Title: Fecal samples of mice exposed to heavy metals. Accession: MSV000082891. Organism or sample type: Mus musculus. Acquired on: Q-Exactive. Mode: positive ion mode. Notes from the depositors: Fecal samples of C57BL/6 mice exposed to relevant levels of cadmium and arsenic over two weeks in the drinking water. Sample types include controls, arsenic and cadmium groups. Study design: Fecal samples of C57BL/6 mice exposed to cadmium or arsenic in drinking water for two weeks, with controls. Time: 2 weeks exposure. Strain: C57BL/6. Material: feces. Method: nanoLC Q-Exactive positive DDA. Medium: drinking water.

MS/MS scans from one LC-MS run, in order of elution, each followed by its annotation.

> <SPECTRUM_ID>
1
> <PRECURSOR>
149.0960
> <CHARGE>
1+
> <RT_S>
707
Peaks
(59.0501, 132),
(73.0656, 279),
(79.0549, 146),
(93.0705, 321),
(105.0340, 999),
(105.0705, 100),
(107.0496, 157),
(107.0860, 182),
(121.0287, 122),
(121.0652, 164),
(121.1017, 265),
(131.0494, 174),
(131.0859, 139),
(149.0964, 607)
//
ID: Ion formula C10H13O+; adduct and structure open.
Peak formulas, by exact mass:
149.0964 C10H13O+ (precursor)
131.0859 C10H11+ loss of H2O
121.1017 C9H13+ loss of CO
121.0652 C8H9O+ loss of C2H4
107.0860 C8H11+ loss of C2H2O
107.0496 C7H7O+ loss of C3H6
105.0705 C8H9+ loss of C2H4O
105.0340 C7H5O+ loss of C3H8
93.0705 C7H9+ loss of C3H4O
79.0549 C6H7+ loss of C4H6O
73.0656 C4H9O+ loss of C6H4
59.0501 C3H7O+ loss of C7H6

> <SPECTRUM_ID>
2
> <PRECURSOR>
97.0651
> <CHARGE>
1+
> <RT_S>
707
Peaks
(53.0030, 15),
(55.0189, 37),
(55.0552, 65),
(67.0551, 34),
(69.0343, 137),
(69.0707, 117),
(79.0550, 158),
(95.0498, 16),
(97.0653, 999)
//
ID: Ion formula C6H9O+; adduct and structure open.
Peak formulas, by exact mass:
97.0653 C6H9O+ (precursor)
79.0550 C6H7+ loss of H2O
69.0707 C5H9+ loss of CO
69.0343 C4H5O+ loss of C2H4
67.0551 C5H7+ loss of CH2O
55.0552 C4H7+ loss of C2H2O
55.0189 C3H3O+ loss of C3H6
53.0030 C3HO+ loss of C3H8

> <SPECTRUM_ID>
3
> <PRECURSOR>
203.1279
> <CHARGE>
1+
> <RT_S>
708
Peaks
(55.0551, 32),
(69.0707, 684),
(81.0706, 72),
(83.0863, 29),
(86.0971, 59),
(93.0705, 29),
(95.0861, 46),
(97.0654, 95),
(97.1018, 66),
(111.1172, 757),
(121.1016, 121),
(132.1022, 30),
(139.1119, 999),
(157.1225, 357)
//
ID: Ion formula C10H19O4+; adduct and structure open.
Peak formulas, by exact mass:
157.1225 C9H17O2+ loss of CH2O2
139.1119 C9H15O+ loss of CH2O2 + H2O
121.1016 C9H13+ loss of CH6O4
111.1172 C8H15+ loss of C2H4O4
97.1018 C7H13+ loss of C3H6O4
97.0654 C6H9O+ loss of C4H10O3
95.0861 C7H11+ loss of C3H8O4
81.0706 C6H9+ loss of C4H10O4
69.0707 C5H9+ loss of C5H10O4

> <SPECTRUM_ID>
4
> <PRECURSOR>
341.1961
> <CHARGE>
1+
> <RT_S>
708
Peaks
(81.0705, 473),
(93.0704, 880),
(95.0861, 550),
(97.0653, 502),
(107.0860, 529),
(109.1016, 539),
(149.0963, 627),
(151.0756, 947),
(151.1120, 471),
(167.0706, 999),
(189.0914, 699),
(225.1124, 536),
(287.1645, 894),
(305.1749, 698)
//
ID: Ion formula C18H29O6+; adduct and structure open.
Peak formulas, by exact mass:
305.1749 C18H25O4+ loss of 2 H2O
287.1645 C18H23O3+ loss of 3 H2O
225.1124 C12H17O4+ loss of C6H12O2
167.0706 C9H11O3+ loss of C9H18O3
151.1120 C10H15O+ loss of C8H14O5
151.0756 C9H11O2+ loss of C9H18O4
149.0963 C10H13O+ loss of C8H16O5
109.1016 C8H13+
107.0860 C8H11+
97.0653 C6H9O+
95.0861 C7H11+
93.0704 C7H9+
81.0705 C6H9+

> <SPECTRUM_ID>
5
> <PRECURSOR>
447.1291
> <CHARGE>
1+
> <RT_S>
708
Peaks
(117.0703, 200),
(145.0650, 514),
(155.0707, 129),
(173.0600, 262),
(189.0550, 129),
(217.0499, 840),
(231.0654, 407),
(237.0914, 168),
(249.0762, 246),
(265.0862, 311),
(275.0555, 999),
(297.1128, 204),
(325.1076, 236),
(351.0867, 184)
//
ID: C22H23O10+; most likely C22H22O10 as [M+H]+. No structure assigned.
Peak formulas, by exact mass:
351.0867 C20H15O6+ loss of C2H8O4
325.1076 C19H17O5+ loss of C3H6O5
297.1128 C18H17O4+ loss of C4H6O6
275.0555 C14H11O6+ loss of C8H12O4
265.0862 C17H13O3+ loss of C5H10O7
249.0762 C13H13O5+ loss of C9H10O5
237.0914 C16H13O2+
231.0654 C13H11O4+
217.0499 C12H9O4+
189.0550 C11H9O3+
173.0600 C11H9O2+
155.0707 C8H11O3+
145.0650 C10H9O+
117.0703 C9H9+
Structure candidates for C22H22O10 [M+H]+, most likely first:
COc1cc(C2c3c(cc(OC)c(O)c3OC)C=C(C(=O)O)C2C(=O)O)cc(OC)c1O (0.11)
COc1cc(C=C2C(=O)OC(c3cc(OC)c(O)c(OC)c3)C2C(=O)O)cc(OC)c1O (0.09)
COC1=CC(=CC(C(=O)O)C(=Cc2cc(OC)c(O)c(OC)c2)C(=O)O)C=C(OC)C1=O (0.05)
not listed (0.75)

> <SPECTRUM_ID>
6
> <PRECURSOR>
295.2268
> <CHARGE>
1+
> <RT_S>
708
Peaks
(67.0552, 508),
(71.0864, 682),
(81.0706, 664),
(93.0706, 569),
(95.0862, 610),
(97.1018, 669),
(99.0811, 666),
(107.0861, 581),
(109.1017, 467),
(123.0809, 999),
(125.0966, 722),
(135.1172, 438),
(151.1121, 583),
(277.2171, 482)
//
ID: Ion formula C18H31O3+; adduct and structure open.
Peak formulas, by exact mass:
277.2171 C18H29O2+ loss of H2O
151.1121 C10H15O+ loss of C8H16O2
135.1172 C10H15+ loss of C8H16O3
125.0966 C8H13O+ loss of C10H18O2
123.0809 C8H11O+ loss of C10H20O2
109.1017 C8H13+ loss of C10H18O3
107.0861 C8H11+ loss of C10H20O3
99.0811 C6H11O+ loss of C12H20O2
97.1018 C7H13+ loss of C11H18O3
95.0862 C7H11+
93.0706 C7H9+
81.0706 C6H9+
71.0864 C5H11+
67.0552 C5H7+

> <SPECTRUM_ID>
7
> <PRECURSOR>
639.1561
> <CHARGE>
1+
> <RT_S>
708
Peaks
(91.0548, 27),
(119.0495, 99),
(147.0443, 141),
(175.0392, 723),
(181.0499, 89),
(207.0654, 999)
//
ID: Ion formula C28H31O17+; adduct and structure open. Class: Organooxygen compounds.
Peak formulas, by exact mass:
207.0654 C11H11O4+
181.0499 C9H9O4+
175.0392 C10H7O3+
147.0443 C9H7O2+
119.0495 C8H7O+

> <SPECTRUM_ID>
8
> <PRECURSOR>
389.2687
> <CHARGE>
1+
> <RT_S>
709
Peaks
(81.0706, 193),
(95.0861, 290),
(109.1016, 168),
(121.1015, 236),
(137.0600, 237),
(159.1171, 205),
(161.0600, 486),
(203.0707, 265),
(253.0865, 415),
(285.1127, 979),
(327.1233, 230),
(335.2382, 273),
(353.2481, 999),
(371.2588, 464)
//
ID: Ion formula C24H37O4+; adduct and structure open.
Peak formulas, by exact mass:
371.2588 C24H35O3+ loss of H2O
353.2481 C24H33O2+ loss of 2 H2O
335.2382 C24H31O+ loss of 3 H2O
203.0707 C12H11O3+ loss of C12H26O
161.0600 C10H9O2+
159.1171 C12H15+
137.0600 C8H9O2+
121.1015 C9H13+
109.1016 C8H13+
95.0861 C7H11+
81.0706 C6H9+

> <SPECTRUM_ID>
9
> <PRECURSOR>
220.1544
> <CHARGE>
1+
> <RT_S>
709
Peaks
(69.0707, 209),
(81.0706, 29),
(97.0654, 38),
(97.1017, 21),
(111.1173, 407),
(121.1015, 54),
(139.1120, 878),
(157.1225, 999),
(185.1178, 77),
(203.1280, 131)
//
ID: C10H22NO4+; most likely C10H18O4 as [M+NH4]+. No structure assigned.
Peak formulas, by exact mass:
203.1280 C10H19O4+ loss of NH3
185.1178 C10H17O3+ loss of H2O + NH3
157.1225 C9H17O2+ loss of CH5NO2
139.1120 C9H15O+ loss of CH7NO3
121.1015 C9H13+ loss of CH9NO4
111.1173 C8H15+ loss of C2H7NO4
69.0707 C5H9+ loss of C5H13NO4

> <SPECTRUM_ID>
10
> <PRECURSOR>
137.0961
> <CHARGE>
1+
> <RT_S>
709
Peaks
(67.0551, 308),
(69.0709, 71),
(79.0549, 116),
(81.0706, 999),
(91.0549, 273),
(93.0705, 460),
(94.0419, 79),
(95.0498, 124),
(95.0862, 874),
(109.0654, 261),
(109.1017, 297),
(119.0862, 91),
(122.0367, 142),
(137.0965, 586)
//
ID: Ion formula C9H13O+; adduct and structure open.
Peak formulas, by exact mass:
137.0965 C9H13O+ (precursor)
119.0862 C9H11+ loss of H2O
109.1017 C8H13+ loss of CO
109.0654 C7H9O+ loss of C2H4
95.0862 C7H11+ loss of C2H2O
95.0498 C6H7O+ loss of C3H6
93.0705 C7H9+ loss of C2H4O
91.0549 C7H7+ loss of C2H6O
81.0706 C6H9+ loss of C3H4O
79.0549 C6H7+ loss of C3H6O
69.0709 C5H9+ loss of C4H4O
67.0551 C5H7+ loss of C4H6O

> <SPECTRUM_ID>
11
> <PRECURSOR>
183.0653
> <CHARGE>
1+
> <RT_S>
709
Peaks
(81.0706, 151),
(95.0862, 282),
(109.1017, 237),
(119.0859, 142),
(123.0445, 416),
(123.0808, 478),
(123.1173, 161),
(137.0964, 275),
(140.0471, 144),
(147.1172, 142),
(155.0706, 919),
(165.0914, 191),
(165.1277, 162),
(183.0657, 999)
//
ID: C9H11O4+; most likely C9H10O4 as [M+H]+. No structure assigned.
Peak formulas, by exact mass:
183.0657 C9H11O4+ (precursor)
155.0706 C8H11O3+ loss of CO
140.0471 C7H8O3+•
123.0445 C7H7O2+ loss of C2H4O2
95.0862 C7H11+ loss of C2O4
81.0706 C6H9+ loss of C3H2O4

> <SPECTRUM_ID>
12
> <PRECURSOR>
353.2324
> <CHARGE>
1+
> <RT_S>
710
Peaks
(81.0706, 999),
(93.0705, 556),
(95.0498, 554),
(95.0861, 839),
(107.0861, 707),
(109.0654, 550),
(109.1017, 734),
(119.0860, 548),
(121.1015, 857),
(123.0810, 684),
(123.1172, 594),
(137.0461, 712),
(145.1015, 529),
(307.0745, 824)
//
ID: Ion formula C20H33O5+; adduct and structure open.
Peak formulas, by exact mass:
145.1015 C11H13+
123.1172 C9H15+
123.0810 C8H11O+
121.1015 C9H13+
119.0860 C9H11+
109.1017 C8H13+
109.0654 C7H9O+
107.0861 C8H11+
95.0861 C7H11+
95.0498 C6H7O+
93.0705 C7H9+
81.0706 C6H9+

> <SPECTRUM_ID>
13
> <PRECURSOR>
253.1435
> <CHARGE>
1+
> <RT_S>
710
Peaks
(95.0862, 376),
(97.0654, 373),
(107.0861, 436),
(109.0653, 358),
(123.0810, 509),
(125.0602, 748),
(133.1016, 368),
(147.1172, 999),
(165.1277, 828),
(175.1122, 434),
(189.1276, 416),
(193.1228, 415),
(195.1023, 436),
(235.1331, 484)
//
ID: Ion formula C14H21O4+; adduct and structure open.
Peak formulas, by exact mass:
235.1331 C14H19O3+ loss of H2O
195.1023 C11H15O3+ loss of C3H6O
193.1228 C12H17O2+ loss of C2H4O2
189.1276 C13H17O+ loss of CH2O2 + H2O
175.1122 C12H15O+ loss of C2H6O3
165.1277 C11H17O+ loss of C3H4O3
147.1172 C11H15+ loss of C3H6O4
133.1016 C10H13+ loss of C4H8O4
125.0602 C7H9O2+ loss of C7H12O2
123.0810 C8H11O+ loss of C6H10O3
109.0653 C7H9O+ loss of C7H12O3
107.0861 C8H11+ loss of C6H10O4
97.0654 C6H9O+ loss of C8H12O3
95.0862 C7H11+ loss of C7H10O4

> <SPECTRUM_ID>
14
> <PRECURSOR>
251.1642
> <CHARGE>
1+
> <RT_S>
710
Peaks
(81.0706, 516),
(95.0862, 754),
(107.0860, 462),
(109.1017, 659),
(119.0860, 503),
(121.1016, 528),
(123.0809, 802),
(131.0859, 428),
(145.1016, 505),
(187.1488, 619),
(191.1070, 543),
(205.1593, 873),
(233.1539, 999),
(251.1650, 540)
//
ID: C15H23O3+; most likely C15H22O3 as [M+H]+. No structure assigned.
Peak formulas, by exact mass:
251.1650 C15H23O3+ (precursor)
233.1539 C15H21O2+ loss of H2O
205.1593 C14H21O+ loss of CH2O2
191.1070 C12H15O2+ loss of C3H8O
187.1488 C14H19+ loss of CH2O2 + H2O
145.1016 C11H13+ loss of C4H10O3
131.0859 C10H11+ loss of C5H12O3
123.0809 C8H11O+ loss of C7H12O2
121.1016 C9H13+ loss of C6H10O3
119.0860 C9H11+ loss of C6H12O3
109.1017 C8H13+ loss of C7H10O3
107.0860 C8H11+ loss of C7H12O3
95.0862 C7H11+ loss of C8H12O3
81.0706 C6H9+ loss of C9H14O3

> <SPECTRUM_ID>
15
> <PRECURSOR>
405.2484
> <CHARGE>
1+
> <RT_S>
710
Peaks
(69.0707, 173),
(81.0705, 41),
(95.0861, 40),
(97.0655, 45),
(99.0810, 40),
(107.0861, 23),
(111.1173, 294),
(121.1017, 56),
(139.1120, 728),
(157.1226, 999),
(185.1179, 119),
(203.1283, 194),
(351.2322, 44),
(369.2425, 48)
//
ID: Ion formula C20H37O8+; adduct and structure open. Class: Fatty Acyls.
Peak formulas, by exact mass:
203.1283 C10H19O4+
185.1179 C10H17O3+
157.1226 C9H17O2+
139.1120 C9H15O+
121.1017 C9H13+
111.1173 C8H15+
97.0655 C6H9O+
81.0705 C6H9+
69.0707 C5H9+

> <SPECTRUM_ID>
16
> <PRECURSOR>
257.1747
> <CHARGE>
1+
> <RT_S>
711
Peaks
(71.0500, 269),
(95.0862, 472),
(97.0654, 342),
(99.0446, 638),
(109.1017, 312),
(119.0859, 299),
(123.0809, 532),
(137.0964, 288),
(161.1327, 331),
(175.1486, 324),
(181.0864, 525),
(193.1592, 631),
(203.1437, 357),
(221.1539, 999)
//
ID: C14H25O4+; most likely C14H24O4 as [M+H]+. No structure assigned.
Peak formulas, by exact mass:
221.1539 C14H21O2+ loss of 2 H2O
203.1437 C14H19O+ loss of 3 H2O
193.1592 C13H21O+ loss of CH2O2 + H2O
175.1486 C13H19+ loss of CH6O4
161.1327 C12H17+ loss of C2H8O4
137.0964 C9H13O+ loss of C5H12O3
123.0809 C8H11O+ loss of C6H14O3
119.0859 C9H11+ loss of C5H14O4
109.1017 C8H13+ loss of C6H12O4
99.0446 C5H7O2+ loss of C9H18O2
97.0654 C6H9O+ loss of C8H16O3
95.0862 C7H11+ loss of C7H14O4
71.0500 C4H7O+ loss of C10H18O3

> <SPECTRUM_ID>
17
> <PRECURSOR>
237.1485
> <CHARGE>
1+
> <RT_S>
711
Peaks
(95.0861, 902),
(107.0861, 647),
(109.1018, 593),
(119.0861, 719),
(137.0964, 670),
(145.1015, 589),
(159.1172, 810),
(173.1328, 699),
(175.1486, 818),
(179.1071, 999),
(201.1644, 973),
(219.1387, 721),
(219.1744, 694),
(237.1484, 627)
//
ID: Ion formula C14H21O3+; adduct and structure open.
Peak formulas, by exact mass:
237.1484 C14H21O3+ (precursor)
219.1387 C14H19O2+ loss of H2O
179.1071 C11H15O2+ loss of C3H6O
175.1486 C13H19+ loss of CH2O3
173.1328 C13H17+ loss of CH2O2 + H2O
159.1172 C12H15+ loss of C2H6O3
145.1015 C11H13+ loss of C3H8O3
137.0964 C9H13O+ loss of C5H8O2
119.0861 C9H11+ loss of C5H10O3
109.1018 C8H13+ loss of C6H8O3
107.0861 C8H11+ loss of C6H10O3
95.0861 C7H11+ loss of C7H10O3

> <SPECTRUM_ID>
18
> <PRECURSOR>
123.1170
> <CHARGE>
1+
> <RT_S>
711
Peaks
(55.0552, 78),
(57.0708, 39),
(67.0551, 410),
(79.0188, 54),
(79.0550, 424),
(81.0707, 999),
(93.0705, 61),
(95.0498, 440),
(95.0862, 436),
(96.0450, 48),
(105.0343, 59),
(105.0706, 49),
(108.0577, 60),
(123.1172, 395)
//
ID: Ion formula C9H15+; adduct and structure open.
Peak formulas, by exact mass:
123.1172 C9H15+ (precursor)
95.0862 C7H11+ loss of C2H4
93.0705 C7H9+ loss of C2H6
81.0707 C6H9+ loss of C3H6
79.0550 C6H7+ loss of C3H8
67.0551 C5H7+ loss of C4H8
55.0552 C4H7+ loss of C5H8

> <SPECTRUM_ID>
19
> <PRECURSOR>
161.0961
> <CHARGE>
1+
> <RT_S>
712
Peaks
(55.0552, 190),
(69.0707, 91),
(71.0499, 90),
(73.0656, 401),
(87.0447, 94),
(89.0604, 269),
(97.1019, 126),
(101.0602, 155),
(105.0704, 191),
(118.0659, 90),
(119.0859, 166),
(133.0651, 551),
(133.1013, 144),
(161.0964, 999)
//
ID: Ion formula C11H13O+; adduct and structure open.
Peak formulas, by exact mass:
161.0964 C11H13O+ (precursor)
133.1013 C10H13+ loss of CO
133.0651 C9H9O+ loss of C2H4
119.0859 C9H11+ loss of C2H2O
105.0704 C8H9+ loss of C3H4O
73.0656 C4H9O+ loss of C7H4
71.0499 C4H7O+ loss of C7H6
69.0707 C5H9+ loss of C6H4O
55.0552 C4H7+ loss of C7H6O

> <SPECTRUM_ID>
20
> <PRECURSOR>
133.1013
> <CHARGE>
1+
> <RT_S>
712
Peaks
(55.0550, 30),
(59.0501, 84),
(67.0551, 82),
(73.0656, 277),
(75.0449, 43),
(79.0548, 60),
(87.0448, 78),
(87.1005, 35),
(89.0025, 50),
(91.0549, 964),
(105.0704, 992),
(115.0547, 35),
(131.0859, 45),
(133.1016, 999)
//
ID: Ion formula C10H13+; adduct and structure open.
Peak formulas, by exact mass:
133.1016 C10H13+ (precursor)
105.0704 C8H9+ loss of C2H4
91.0549 C7H7+ loss of C3H6
79.0548 C6H7+ loss of C4H6
67.0551 C5H7+ loss of C5H6

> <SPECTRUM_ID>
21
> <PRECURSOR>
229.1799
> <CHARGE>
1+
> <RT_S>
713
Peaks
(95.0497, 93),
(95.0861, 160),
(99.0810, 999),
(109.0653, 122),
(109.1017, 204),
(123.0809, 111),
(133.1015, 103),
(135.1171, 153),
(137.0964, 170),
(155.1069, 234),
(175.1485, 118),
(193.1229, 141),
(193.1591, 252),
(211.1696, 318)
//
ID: C13H25O3+; most likely C13H24O3 as [M+H]+. No structure assigned.
Peak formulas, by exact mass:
211.1696 C13H23O2+ loss of H2O
193.1591 C13H21O+ loss of 2 H2O
175.1485 C13H19+ loss of 3 H2O
155.1069 C9H15O2+ loss of C4H10O
135.1171 C10H15+ loss of C3H10O3
133.1015 C10H13+ loss of C3H12O3
123.0809 C8H11O+ loss of C5H14O2
109.1017 C8H13+ loss of C5H12O3
109.0653 C7H9O+ loss of C6H16O2
99.0810 C6H11O+ loss of C7H14O2
95.0861 C7H11+ loss of C6H14O3
95.0497 C6H7O+ loss of C7H18O2

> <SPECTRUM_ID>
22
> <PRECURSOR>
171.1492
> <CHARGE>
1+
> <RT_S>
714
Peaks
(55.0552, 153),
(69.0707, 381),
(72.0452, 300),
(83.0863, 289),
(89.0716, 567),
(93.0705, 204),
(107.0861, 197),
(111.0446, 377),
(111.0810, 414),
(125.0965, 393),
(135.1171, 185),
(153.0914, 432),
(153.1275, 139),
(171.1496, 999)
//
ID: C9H19N2O+; most likely C9H18N2O as [M+H]+. No structure assigned.
Peak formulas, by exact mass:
171.1496 C9H19N2O+ (precursor)
125.0965 C8H13O+ loss of CH6N2
111.0810 C7H11O+ loss of C2H8N2
107.0861 C8H11+ loss of CH8N2O
93.0705 C7H9+ loss of C2H10N2O
89.0716 C3H9N2O+ loss of C6H10
83.0863 C6H11+ loss of C3H8N2O
72.0452 C3H6NO+ loss of C6H13N
69.0707 C5H9+ loss of C4H10N2O
55.0552 C4H7+ loss of C5H12N2O
Structure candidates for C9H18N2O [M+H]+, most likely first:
3-Cyclohexyl-1,1-dimethylurea, CN(C)C(=O)NC1CCCCC1 (0.12)
not listed (0.88)

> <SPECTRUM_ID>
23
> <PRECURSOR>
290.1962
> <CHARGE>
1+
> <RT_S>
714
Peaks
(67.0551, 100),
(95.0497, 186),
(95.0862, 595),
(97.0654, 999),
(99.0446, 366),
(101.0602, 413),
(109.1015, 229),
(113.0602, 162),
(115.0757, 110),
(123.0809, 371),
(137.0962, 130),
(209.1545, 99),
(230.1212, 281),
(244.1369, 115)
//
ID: C14H28NO5+; most likely C14H24O5 as [M+NH4]+. No structure assigned.
Peak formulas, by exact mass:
209.1545 C13H21O2+ loss of CH7NO3
137.0962 C9H13O+ loss of C5H15NO4
123.0809 C8H11O+ loss of C6H17NO4
115.0757 C6H11O2+ loss of C8H17NO3
113.0602 C6H9O2+ loss of C8H19NO3
109.1015 C8H13+ loss of C6H15NO5
101.0602 C5H9O2+ loss of C9H19NO3
99.0446 C5H7O2+ loss of C9H21NO3
97.0654 C6H9O+ loss of C8H19NO4
95.0862 C7H11+ loss of C7H17NO5
95.0497 C6H7O+ loss of C8H21NO4
67.0551 C5H7+

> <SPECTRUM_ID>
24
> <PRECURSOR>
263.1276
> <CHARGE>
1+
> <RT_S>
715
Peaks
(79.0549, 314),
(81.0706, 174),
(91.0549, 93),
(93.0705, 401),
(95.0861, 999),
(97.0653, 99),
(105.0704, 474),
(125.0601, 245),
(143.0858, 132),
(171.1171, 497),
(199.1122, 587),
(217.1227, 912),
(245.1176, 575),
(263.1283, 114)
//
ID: C15H19O4+; most likely C15H18O4 as [M+H]+. No structure assigned.
Peak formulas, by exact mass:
263.1283 C15H19O4+ (precursor)
245.1176 C15H17O3+ loss of H2O
217.1227 C14H17O2+ loss of CH2O2
199.1122 C14H15O+ loss of CH2O2 + H2O
171.1171 C13H15+ loss of C2H4O4
143.0858 C11H11+ loss of C4H8O4
125.0601 C7H9O2+ loss of C8H10O2
105.0704 C8H9+ loss of C7H10O4
97.0653 C6H9O+ loss of C9H10O3
95.0861 C7H11+ loss of C8H8O4
93.0705 C7H9+ loss of C8H10O4
91.0549 C7H7+ loss of C8H12O4
81.0706 C6H9+ loss of C9H10O4
79.0549 C6H7+ loss of C9H12O4

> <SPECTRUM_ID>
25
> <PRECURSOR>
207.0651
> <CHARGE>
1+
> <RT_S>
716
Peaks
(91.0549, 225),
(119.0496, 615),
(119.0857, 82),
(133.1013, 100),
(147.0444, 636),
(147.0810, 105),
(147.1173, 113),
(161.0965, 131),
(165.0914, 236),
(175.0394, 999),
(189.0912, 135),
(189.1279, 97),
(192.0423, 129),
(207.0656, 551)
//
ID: Ion formula C11H11O4+; adduct and structure open. Class: Cinnamic acids and derivatives.
Peak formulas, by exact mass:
207.0656 C11H11O4+ (precursor)
192.0423 C10H8O4+•
175.0394 C10H7O3+ loss of CH4O
147.0444 C9H7O2+ loss of C2H4O2
119.0857 C9H11+ loss of C2O4
119.0496 C8H7O+ loss of C3H4O3
91.0549 C7H7+ loss of C4H4O4

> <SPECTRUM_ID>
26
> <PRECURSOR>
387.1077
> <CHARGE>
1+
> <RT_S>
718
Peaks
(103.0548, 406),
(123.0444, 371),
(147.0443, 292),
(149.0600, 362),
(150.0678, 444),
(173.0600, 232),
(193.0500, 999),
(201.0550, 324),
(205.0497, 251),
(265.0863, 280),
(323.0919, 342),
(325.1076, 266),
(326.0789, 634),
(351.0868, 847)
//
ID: C20H19O8+; most likely C20H18O8 as [M+H]+. No structure assigned.
Peak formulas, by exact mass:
351.0868 C20H15O6+ loss of 2 H2O
326.0789 C18H14O6+•
325.1076 C19H17O5+ loss of CH2O3
323.0919 C19H15O5+ loss of CH2O2 + H2O
265.0863 C17H13O3+ loss of C3H6O5
205.0497 C11H9O4+ loss of C9H10O4
201.0550 C12H9O3+ loss of C8H10O5
193.0500 C10H9O4+ loss of C10H10O4
173.0600 C11H9O2+
150.0678 C9H10O2+•
149.0600 C9H9O2+
147.0443 C9H7O2+
123.0444 C7H7O2+
103.0548 C8H7+
Structure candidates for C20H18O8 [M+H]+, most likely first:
DCA-CC, COc1cc(C2Oc3c(OC)cc(C=CC(=O)O)cc3C2C(=O)O)ccc1O (0.09)
COc1cc(C=CC(=O)O)ccc1Oc1cc(C=CC(=O)O)cc(OC)c1O (0.04)
not listed (0.87)

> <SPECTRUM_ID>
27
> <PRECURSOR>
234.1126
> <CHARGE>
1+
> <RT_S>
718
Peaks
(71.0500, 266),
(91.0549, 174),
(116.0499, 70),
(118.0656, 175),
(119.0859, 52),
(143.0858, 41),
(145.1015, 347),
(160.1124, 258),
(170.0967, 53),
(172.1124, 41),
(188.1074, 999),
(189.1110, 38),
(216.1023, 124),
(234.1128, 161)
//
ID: Ion formula C13H16NO3+; adduct and structure open.
Peak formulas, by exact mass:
234.1128 C13H16NO3+ (precursor)
216.1023 C13H14NO2+ loss of H2O
188.1074 C12H14NO+ loss of CH2O2
172.1124 C12H14N+ loss of CH2O3
170.0967 C12H12N+ loss of CH2O2 + H2O
160.1124 C11H14N+ loss of C2H2O3
145.1015 C11H13+ loss of C2H3NO3
143.0858 C11H11+ loss of C2H5NO3
119.0859 C9H11+ loss of C4H5NO3
118.0656 C8H8N+ loss of C5H8O3
116.0499 C8H6N+ loss of C5H10O3
91.0549 C7H7+ loss of C6H9NO3
71.0500 C4H7O+ loss of C9H9NO2

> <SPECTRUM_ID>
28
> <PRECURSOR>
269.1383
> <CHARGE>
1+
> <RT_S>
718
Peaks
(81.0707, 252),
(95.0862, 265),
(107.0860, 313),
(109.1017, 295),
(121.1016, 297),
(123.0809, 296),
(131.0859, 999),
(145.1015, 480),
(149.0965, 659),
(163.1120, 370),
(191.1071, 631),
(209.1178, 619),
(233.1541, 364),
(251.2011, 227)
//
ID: Ion formula C14H21O5+; adduct and structure open.
Peak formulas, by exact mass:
209.1178 C12H17O3+ loss of C2H4O2
191.1071 C12H15O2+ loss of C2H6O3
163.1120 C11H15O+ loss of C3H6O4
149.0965 C10H13O+ loss of C4H8O4
145.1015 C11H13+ loss of C3H8O5
131.0859 C10H11+ loss of C4H10O5
123.0809 C8H11O+ loss of C6H10O4
121.1016 C9H13+ loss of C5H8O5
109.1017 C8H13+ loss of C6H8O5
107.0860 C8H11+ loss of C6H10O5
95.0862 C7H11+ loss of C7H10O5
81.0707 C6H9+ loss of C8H12O5

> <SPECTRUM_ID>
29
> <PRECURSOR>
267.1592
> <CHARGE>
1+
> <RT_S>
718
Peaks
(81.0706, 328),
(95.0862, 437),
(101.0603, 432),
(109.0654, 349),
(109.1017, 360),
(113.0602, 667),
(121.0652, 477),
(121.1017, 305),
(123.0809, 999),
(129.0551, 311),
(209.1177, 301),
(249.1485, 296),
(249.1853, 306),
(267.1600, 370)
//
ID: Ion formula C15H23O4+; adduct and structure open.
Peak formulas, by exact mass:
267.1600 C15H23O4+ (precursor)
249.1485 C15H21O3+ loss of H2O
209.1177 C12H17O3+ loss of C3H6O
129.0551 C6H9O3+ loss of C9H14O
123.0809 C8H11O+ loss of C7H12O3
121.1017 C9H13+ loss of C6H10O4
121.0652 C8H9O+ loss of C7H14O3
113.0602 C6H9O2+ loss of C9H14O2
109.1017 C8H13+ loss of C7H10O4
109.0654 C7H9O+ loss of C8H14O3
101.0603 C5H9O2+ loss of C10H14O2
95.0862 C7H11+ loss of C8H12O4
81.0706 C6H9+ loss of C9H14O4

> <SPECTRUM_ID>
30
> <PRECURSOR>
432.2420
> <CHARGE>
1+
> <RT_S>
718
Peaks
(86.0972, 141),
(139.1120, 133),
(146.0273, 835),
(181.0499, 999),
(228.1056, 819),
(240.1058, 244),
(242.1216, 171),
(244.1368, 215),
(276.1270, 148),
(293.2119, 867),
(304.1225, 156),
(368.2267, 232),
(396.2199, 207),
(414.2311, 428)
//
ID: C21H38NO6S+; most likely C21H37NO6S as [M+H]+. No structure assigned.
Peak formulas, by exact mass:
414.2311 C21H36NO5S+ loss of H2O
368.2267 C20H34NO3S+ loss of CH2O2 + H2O
304.1225 C13H22NO5S+ loss of C8H16O
293.2119 C18H29O3+ loss of C3H9NO3S
276.1270 C12H22NO4S+ loss of C9H16O2
244.1368 C12H22NO2S+ loss of C9H16O4
242.1216 C12H20NO2S+ loss of C9H18O4
240.1058 C12H18NO2S+ loss of C9H20O4
228.1056 C11H18NO2S+
181.0499 C9H9O4+
146.0273 C5H8NO2S+
139.1120 C9H15O+
86.0972 C5H12N+
Structure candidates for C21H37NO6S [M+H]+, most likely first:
CCCCCC(O)C(C=CC(=O)CCCCCCCC(=O)O)SCC(N)C(=O)O (in silico) (0.13)
CCCCCC1OC1C(CC(=O)CCCCCCCC(=O)O)SCC(N)C(=O)O (in silico) (0.07)
not listed (0.80)
